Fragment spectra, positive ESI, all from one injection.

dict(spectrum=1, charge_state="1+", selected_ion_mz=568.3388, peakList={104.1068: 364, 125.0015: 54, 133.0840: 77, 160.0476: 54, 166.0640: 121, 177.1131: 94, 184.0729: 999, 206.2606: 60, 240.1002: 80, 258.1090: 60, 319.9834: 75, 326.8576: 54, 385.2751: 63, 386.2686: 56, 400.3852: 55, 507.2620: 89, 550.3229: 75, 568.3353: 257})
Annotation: [M+H]+ of LPC 22:6, C30H50NO7P (rule-based lipid annotation). RT 8.6 min.

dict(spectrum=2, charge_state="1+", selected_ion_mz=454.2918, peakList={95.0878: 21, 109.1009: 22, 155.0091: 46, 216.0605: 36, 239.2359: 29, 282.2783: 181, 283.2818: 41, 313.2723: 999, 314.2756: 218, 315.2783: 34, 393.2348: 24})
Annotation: [M+H]+ of LPE 16:0, C21H44NO7P (rule-based lipid annotation). The spectrum gives chain length, not branching or attachment site. RT 8.6 min.

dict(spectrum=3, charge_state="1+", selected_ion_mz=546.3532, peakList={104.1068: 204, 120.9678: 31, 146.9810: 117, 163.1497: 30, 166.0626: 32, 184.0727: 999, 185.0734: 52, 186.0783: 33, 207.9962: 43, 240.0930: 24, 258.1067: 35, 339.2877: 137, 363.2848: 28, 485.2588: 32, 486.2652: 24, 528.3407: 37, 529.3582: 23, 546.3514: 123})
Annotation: Likely formula C28H52NO7P ([M+H]+, ion C28H53NO7P+). (p = 0.95). RT 8.8 min.

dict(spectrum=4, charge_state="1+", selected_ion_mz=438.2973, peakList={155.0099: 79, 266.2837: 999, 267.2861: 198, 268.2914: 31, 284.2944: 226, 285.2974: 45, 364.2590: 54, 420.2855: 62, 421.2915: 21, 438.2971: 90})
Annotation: Level 3: C21H44NO6P | [M+H]+ | LPE O-16:1 or isomer. Double-bond position and branching are not determined. RT 8.9 min.

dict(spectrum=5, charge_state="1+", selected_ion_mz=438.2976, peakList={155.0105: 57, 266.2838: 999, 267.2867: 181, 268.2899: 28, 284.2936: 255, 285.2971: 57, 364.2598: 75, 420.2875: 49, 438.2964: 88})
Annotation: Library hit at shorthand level: LPE O-16:1 | C21H44NO6P | [M+H]+. RT 8.9 min.

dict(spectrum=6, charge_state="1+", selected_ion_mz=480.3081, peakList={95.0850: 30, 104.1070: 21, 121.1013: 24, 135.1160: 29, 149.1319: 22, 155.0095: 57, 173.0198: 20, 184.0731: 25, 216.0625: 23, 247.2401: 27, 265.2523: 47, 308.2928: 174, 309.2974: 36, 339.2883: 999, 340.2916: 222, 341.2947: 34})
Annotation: Fragments are those of a lysophosphatidylethanolamine. Mass fits LPE 18:1, C23H46NO7P, as [M+H]+. RT 8.9 min.

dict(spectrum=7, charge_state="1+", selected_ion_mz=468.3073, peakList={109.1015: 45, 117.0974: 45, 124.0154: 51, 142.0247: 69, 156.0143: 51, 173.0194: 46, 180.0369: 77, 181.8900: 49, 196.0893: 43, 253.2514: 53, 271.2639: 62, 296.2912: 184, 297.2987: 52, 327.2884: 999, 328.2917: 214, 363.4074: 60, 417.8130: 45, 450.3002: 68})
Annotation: LPE 17:0, C22H46NO7P, [M+H]+; lysophosphatidylethanolamine by its class-specific fragments. RT 9.0 min.

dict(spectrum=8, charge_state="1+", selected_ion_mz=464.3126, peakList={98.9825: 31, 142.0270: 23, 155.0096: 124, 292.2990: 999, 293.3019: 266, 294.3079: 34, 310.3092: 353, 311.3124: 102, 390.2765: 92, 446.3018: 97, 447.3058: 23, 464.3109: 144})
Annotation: LPE O-18:2, C23H46NO6P, [M+H]+ (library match). RT 9.1 min.

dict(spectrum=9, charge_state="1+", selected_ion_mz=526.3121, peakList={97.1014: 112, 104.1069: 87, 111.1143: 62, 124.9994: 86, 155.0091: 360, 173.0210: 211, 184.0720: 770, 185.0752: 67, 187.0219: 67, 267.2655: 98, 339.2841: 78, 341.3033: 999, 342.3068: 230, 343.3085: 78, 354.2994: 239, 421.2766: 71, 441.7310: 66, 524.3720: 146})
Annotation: [M+H]+ of LPS 18:0, C24H48NO9P. (p = 0.90). RT 9.6 min.

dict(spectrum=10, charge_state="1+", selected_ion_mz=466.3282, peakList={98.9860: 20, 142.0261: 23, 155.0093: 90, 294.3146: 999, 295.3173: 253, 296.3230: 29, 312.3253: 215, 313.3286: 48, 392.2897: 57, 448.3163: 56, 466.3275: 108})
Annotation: Likely formula C23H48NO6P ([M+H]+, ion C23H49NO6P+). Likely class: Glycerophospholipids. (p = 0.98). RT 9.6 min.
Ranked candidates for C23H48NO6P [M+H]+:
- CCCCCCCCC=CCCCCCCCCNCCOP(=O)(O)OCC(O)CO (in silico) (0.09)
- not listed (0.91)

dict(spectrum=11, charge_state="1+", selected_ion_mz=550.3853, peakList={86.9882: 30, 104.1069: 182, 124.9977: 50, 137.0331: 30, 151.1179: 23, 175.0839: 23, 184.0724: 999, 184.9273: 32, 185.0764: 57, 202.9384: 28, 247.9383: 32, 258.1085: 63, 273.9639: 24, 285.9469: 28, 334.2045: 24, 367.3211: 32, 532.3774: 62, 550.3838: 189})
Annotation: Fragments are those of a lysophosphatidylcholine. Mass fits LPC 20:1, C28H56NO7P, as [M+H]+. RT 9.6 min.

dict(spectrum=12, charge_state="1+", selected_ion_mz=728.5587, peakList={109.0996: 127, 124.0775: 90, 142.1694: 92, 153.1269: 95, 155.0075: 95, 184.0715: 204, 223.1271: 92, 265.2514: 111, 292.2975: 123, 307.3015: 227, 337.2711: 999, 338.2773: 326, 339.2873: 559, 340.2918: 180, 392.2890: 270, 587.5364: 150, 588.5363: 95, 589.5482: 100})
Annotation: Ion formula C41H79NO7P+; adduct and structure open. Likely class: Glycerophospholipids. (p = 0.98). RT 11.1 min.

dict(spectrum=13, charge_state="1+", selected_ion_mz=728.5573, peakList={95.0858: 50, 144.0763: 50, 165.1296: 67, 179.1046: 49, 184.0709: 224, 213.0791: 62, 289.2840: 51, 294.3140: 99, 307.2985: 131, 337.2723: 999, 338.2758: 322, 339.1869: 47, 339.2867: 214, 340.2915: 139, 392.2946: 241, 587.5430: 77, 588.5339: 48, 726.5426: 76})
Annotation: Ion formula C41H79NO7P+; adduct and structure open. (p = 1.00). RT 11.7 min.

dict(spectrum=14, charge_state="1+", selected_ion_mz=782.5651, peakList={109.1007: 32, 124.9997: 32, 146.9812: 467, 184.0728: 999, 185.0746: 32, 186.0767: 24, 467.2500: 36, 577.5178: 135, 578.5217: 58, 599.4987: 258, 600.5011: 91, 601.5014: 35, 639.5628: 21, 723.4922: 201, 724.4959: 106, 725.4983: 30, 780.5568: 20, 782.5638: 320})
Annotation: Ion formula C42H82NNaO8P+; adduct and structure open. (p = 0.97). RT 12.1 min.

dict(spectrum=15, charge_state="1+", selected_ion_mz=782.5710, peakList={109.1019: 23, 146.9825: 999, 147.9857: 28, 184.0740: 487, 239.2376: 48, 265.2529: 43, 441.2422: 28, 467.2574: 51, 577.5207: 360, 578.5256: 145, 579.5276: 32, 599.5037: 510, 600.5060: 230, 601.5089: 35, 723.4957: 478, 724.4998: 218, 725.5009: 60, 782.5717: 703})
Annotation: Likely formula C42H82NO8P ([M+Na]+, ion C42H82NNaO8P+). (p = 0.96). RT 12.2 min.

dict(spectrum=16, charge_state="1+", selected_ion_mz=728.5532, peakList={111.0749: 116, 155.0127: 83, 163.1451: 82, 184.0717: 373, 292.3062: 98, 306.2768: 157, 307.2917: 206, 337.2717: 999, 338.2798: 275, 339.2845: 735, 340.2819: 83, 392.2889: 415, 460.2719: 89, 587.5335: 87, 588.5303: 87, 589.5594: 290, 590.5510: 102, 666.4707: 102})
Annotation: Ion formula C41H79NO7P+; adduct and structure open. Likely class: Glycerophospholipids. (p = 0.97). RT 12.8 min.

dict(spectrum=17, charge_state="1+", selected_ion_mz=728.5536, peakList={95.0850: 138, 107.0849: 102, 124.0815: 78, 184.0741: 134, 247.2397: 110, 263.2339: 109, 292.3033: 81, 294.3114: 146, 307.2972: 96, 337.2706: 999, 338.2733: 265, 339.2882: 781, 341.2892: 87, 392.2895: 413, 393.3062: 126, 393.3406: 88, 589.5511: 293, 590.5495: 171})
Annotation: Ion formula C41H79NO7P+; adduct and structure open. (p = 0.98). RT 12.8 min.

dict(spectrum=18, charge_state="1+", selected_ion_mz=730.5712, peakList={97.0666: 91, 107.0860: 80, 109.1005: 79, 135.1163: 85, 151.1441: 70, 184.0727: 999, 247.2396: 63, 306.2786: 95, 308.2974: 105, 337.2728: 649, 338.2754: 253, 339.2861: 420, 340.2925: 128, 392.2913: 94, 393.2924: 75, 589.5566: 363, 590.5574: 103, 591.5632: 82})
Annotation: Ion formula C41H81NO7P+; adduct and structure open. (p = 1.00). RT 12.8 min.

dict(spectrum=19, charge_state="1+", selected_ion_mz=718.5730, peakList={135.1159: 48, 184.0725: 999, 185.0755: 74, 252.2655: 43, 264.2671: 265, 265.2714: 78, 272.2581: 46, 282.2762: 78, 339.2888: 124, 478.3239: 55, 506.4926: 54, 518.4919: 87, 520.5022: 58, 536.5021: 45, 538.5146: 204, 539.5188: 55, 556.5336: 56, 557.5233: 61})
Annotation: Lipid: PC O-32:1 (C40H80NO7P, [M+H]+). RT 12.9 min.

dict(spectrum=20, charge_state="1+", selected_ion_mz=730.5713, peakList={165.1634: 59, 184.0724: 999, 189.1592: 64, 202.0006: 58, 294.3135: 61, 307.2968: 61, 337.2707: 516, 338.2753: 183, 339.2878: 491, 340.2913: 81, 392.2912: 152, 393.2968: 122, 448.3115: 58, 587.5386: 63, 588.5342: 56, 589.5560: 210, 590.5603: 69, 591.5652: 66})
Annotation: Ion formula C41H81NO7P+; adduct and structure open. (p = 1.00). RT 12.9 min.

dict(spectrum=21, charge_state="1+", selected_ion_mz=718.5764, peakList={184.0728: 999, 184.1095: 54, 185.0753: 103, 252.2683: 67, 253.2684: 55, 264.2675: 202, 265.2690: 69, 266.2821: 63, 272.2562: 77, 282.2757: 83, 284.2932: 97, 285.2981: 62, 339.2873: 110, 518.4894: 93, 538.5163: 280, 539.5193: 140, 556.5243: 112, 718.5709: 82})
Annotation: Level 3: PC O-32:1 | C40H80NO7P | [M+H]+. RT 12.9 min.

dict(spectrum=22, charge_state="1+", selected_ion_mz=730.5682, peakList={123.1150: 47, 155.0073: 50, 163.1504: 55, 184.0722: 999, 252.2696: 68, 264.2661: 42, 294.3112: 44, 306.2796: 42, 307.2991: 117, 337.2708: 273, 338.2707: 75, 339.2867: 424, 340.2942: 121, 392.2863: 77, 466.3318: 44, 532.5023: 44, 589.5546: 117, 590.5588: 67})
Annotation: Ion formula C41H81NO7P+; adduct and structure open. (p = 1.00). RT 13.0 min.

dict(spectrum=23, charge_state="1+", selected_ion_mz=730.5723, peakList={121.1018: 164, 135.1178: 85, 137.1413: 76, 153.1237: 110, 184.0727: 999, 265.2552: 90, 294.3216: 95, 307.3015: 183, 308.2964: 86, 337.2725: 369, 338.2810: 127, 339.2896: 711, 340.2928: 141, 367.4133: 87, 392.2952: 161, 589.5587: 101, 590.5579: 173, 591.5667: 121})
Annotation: Ion formula C41H81NO7P+; adduct and structure open. Likely class: Glycerophospholipids. (p = 1.00). RT 13.1 min.

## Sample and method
Organism: Homo sapiens
Instrument: maXis
Preparation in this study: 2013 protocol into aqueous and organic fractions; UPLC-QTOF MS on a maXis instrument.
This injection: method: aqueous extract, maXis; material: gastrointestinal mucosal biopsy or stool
Title: Human dataset
